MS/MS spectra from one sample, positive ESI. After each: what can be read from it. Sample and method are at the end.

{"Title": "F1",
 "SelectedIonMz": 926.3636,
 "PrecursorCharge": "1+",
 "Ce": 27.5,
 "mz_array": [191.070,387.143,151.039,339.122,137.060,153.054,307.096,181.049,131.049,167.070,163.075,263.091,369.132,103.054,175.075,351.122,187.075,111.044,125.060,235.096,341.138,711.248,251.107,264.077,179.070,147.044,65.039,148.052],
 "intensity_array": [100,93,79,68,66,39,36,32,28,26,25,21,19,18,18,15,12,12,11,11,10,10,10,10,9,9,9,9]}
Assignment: C43H60NO21+; most likely C43H56O21 as [M+NH4]+. No structure assigned. (p = 0.97).
Peak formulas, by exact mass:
  65.039 = C5H5+
  103.054 = C8H7+
  111.044 = C6H7O2+
  125.060 = C7H9O2+
  131.049 = C9H7O+
  137.060 = C8H9O2+
  147.044 = C9H7O2+
  151.039 = C8H7O3+
  153.054 = C8H9O3+
  163.075 = C10H11O2+
  167.070 = C9H11O3+
  175.075 = C11H11O2+
  179.070 = C10H11O3+
  181.049 = C9H9O4+
  187.075 = C12H11O2+
  191.070 = C11H11O3+
  235.096 = C13H15O4+
  251.107 = C17H15O2+
  263.091 = C14H15O5+
  307.096 = C19H15O4+
  339.122 = C20H19O5+
  341.138 = C20H21O5+
  351.122 = C21H19O5+
  369.132 = C21H21O6+
  387.143 = C21H23O7+
  711.248 = C33H43O17+

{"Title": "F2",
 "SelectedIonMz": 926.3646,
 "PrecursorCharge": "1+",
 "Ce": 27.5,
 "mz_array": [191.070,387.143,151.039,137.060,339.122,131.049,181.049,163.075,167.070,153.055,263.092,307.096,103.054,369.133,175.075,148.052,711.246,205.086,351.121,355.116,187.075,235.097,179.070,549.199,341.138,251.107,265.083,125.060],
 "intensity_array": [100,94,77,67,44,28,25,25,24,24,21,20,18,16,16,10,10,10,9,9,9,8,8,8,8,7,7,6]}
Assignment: C43H60NO21+; most likely C43H56O21 as [M+NH4]+. No structure assigned. (p = 0.98).
Peak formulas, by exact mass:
  103.054 = C8H7+
  125.060 = C7H9O2+
  131.049 = C9H7O+
  137.060 = C8H9O2+
  148.052 = C9H8O2+•
  151.039 = C8H7O3+
  153.055 = C8H9O3+
  163.075 = C10H11O2+
  167.070 = C9H11O3+
  175.075 = C11H11O2+
  179.070 = C10H11O3+
  181.049 = C9H9O4+
  187.075 = C12H11O2+
  191.070 = C11H11O3+
  205.086 = C12H13O3+
  235.097 = C13H15O4+
  251.107 = C17H15O2+
  263.092 = C14H15O5+
  307.096 = C19H15O4+
  339.122 = C20H19O5+
  341.138 = C20H21O5+
  355.116 = C20H19O6+
  369.133 = C21H21O6+
  387.143 = C21H23O7+
  549.199 = C27H33O12+

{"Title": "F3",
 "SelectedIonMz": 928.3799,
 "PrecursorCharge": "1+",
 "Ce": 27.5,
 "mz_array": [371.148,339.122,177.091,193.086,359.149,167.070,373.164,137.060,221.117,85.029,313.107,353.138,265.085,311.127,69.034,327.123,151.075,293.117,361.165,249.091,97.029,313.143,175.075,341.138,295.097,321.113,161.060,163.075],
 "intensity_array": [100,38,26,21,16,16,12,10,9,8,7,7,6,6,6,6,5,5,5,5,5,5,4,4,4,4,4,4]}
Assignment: C43H62NO21+; most likely C43H58O21 as [M+NH4]+. No structure assigned. Class: 2-arylbenzofuran flavonoids. (p = 0.99).
Peak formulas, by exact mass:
  69.034 = C4H5O+
  85.029 = C4H5O2+
  97.029 = C5H5O2+
  137.060 = C8H9O2+
  151.075 = C9H11O2+
  161.060 = C10H9O2+
  167.070 = C9H11O3+
  175.075 = C11H11O2+
  177.091 = C11H13O2+
  193.086 = C11H13O3+
  221.117 = C13H17O3+
  249.091 = C17H13O2+
  293.117 = C19H17O3+
  295.097 = C18H15O4+
  311.127 = C19H19O4+
  313.107 = C18H17O5+
  313.143 = C19H21O4+
  321.113 = C20H17O4+
  327.123 = C19H19O5+
  339.122 = C20H19O5+
  341.138 = C20H21O5+
  353.138 = C21H21O5+
  359.149 = C20H23O6+
  361.165 = C20H25O6+
  371.148 = C21H23O6+
  373.164 = C21H25O6+

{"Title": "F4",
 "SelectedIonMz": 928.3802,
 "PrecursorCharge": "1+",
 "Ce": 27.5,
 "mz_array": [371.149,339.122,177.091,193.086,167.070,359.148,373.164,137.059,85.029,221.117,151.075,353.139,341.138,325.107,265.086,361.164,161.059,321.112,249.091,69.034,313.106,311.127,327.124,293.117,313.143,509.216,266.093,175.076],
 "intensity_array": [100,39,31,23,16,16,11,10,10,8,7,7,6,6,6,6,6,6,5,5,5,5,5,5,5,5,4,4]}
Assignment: C43H62NO21+; most likely C43H58O21 as [M+NH4]+. No structure assigned. Class: 2-arylbenzofuran flavonoids. (p = 0.99).
Peak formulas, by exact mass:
  69.034 = C4H5O+
  85.029 = C4H5O2+
  137.059 = C8H9O2+
  151.075 = C9H11O2+
  161.059 = C10H9O2+
  167.070 = C9H11O3+
  175.076 = C11H11O2+
  177.091 = C11H13O2+
  193.086 = C11H13O3+
  221.117 = C13H17O3+
  249.091 = C17H13O2+
  265.086 = C17H13O3+
  293.117 = C19H17O3+
  311.127 = C19H19O4+
  313.106 = C18H17O5+
  313.143 = C19H21O4+
  321.112 = C20H17O4+
  325.107 = C19H17O5+
  327.124 = C19H19O5+
  339.122 = C20H19O5+
  341.138 = C20H21O5+
  353.139 = C21H21O5+
  359.148 = C20H23O6+
  361.164 = C20H25O6+
  371.149 = C21H23O6+
  373.164 = C21H25O6+
  509.216 = C29H33O8+

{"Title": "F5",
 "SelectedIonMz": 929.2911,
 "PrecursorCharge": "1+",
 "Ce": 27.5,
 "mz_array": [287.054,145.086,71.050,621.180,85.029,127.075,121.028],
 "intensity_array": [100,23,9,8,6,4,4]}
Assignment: C41H53O24+; most likely C41H52O24 as [M+H]+. No structure assigned. (p = 0.97).
Peak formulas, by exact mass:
  71.050 = C4H7O+
  85.029 = C4H5O2+
  127.075 = C7H11O2+
  145.086 = C7H13O3+
  287.054 = C15H11O6+
  621.180 = C29H33O15+

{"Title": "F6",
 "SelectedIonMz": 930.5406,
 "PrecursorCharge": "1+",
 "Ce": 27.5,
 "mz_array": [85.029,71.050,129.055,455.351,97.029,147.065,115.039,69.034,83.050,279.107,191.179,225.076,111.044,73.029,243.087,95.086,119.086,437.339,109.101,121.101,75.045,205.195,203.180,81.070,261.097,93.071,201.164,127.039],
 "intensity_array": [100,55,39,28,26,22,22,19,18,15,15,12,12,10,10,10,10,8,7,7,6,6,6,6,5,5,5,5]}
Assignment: C47H80NO17+; most likely C47H76O17 as [M+NH4]+. No structure assigned. Class: Prenol lipids. (p = 0.98).
Peak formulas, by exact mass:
  69.034 = C4H5O+
  71.050 = C4H7O+
  73.029 = C3H5O2+
  75.045 = C3H7O2+
  81.070 = C6H9+
  83.050 = C5H7O+
  85.029 = C4H5O2+
  93.071 = C7H9+
  95.086 = C7H11+
  97.029 = C5H5O2+
  109.101 = C8H13+
  111.044 = C6H7O2+
  115.039 = C5H7O3+
  119.086 = C9H11+
  121.101 = C9H13+
  127.039 = C6H7O3+
  129.055 = C6H9O3+
  147.065 = C6H11O4+
  191.179 = C14H23+
  201.164 = C15H21+
  203.180 = C15H23+
  205.195 = C15H25+
  225.076 = C11H13O5+
  243.087 = C11H15O6+
  261.097 = C11H17O7+
  279.107 = C11H19O8+
  455.351 = C30H47O3+

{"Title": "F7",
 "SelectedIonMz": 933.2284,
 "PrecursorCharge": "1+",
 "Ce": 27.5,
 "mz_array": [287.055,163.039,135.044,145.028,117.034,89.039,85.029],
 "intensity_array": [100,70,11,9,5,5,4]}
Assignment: Composition C42H45O24+; not identified further. Class: Flavonoids. (p = 0.99).
Peak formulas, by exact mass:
  89.039 = C7H5+
  117.034 = C8H5O+
  135.044 = C8H7O2+
  145.028 = C9H5O2+
  163.039 = C9H7O3+
  287.055 = C15H11O6+

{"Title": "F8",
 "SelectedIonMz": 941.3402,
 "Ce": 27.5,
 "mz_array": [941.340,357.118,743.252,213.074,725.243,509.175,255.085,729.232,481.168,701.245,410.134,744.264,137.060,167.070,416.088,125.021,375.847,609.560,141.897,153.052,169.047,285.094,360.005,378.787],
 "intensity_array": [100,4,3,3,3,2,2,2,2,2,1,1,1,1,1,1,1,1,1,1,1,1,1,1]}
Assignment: Unassigned.

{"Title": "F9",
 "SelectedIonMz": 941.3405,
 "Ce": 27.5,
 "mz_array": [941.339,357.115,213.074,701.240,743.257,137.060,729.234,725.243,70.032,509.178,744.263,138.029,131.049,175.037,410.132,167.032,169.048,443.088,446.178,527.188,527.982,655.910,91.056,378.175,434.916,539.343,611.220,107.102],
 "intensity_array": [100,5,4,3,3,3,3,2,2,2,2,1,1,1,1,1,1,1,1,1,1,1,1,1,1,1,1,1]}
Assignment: Not annotated.

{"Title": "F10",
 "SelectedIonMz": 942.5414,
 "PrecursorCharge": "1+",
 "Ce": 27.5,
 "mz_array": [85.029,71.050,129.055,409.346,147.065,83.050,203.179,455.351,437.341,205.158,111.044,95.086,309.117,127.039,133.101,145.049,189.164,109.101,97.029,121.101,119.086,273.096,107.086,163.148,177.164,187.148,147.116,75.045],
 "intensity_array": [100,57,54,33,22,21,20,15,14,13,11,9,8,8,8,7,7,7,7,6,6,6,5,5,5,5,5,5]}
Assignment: C48H80NO17+; most likely C48H76O17 as [M+NH4]+. No structure assigned. (p = 0.96).
Peak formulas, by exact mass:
  71.050 = C4H7O+
  75.045 = C3H7O2+
  83.050 = C5H7O+
  85.029 = C4H5O2+
  95.086 = C7H11+
  97.029 = C5H5O2+
  107.086 = C8H11+
  109.101 = C8H13+
  111.044 = C6H7O2+
  119.086 = C9H11+
  121.101 = C9H13+
  127.039 = C6H7O3+
  129.055 = C6H9O3+
  133.101 = C10H13+
  145.049 = C6H9O4+
  147.065 = C6H11O4+
  147.116 = C11H15+
  163.148 = C12H19+
  177.164 = C13H21+
  187.148 = C14H19+
  189.164 = C14H21+
  203.179 = C15H23+
  205.158 = C14H21O+
  273.096 = C12H17O7+
  309.117 = C12H21O9+
  409.346 = C29H45O+
  437.341 = C30H45O2+
  455.351 = C30H47O3+

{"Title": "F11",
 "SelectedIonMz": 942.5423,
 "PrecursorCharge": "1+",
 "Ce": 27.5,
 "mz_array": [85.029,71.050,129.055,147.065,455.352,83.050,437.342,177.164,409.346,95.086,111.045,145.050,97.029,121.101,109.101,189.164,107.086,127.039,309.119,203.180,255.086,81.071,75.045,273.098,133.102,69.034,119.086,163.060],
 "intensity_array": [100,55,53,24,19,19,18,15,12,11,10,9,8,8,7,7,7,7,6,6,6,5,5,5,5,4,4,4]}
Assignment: C48H80NO17+; most likely C48H76O17 as [M+NH4]+. No structure assigned. (p = 0.96).
Peak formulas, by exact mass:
  69.034 = C4H5O+
  71.050 = C4H7O+
  75.045 = C3H7O2+
  81.071 = C6H9+
  83.050 = C5H7O+
  85.029 = C4H5O2+
  95.086 = C7H11+
  97.029 = C5H5O2+
  107.086 = C8H11+
  109.101 = C8H13+
  111.045 = C6H7O2+
  119.086 = C9H11+
  121.101 = C9H13+
  127.039 = C6H7O3+
  129.055 = C6H9O3+
  133.102 = C10H13+
  145.050 = C6H9O4+
  147.065 = C6H11O4+
  177.164 = C13H21+
  189.164 = C14H21+
  203.180 = C15H23+
  255.086 = C12H15O6+
  273.098 = C12H17O7+
  309.119 = C12H21O9+
  409.346 = C29H45O+
  437.342 = C30H45O2+
  455.352 = C30H47O3+

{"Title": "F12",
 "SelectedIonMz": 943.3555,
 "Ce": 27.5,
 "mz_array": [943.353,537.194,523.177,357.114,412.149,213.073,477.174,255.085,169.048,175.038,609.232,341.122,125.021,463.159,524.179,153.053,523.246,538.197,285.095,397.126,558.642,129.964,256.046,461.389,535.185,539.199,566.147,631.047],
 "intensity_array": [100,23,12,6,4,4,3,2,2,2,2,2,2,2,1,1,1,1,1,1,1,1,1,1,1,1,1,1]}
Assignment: Not annotated.

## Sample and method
Study organism: Clematis chinensis
MS platform: Q Exactive
Project: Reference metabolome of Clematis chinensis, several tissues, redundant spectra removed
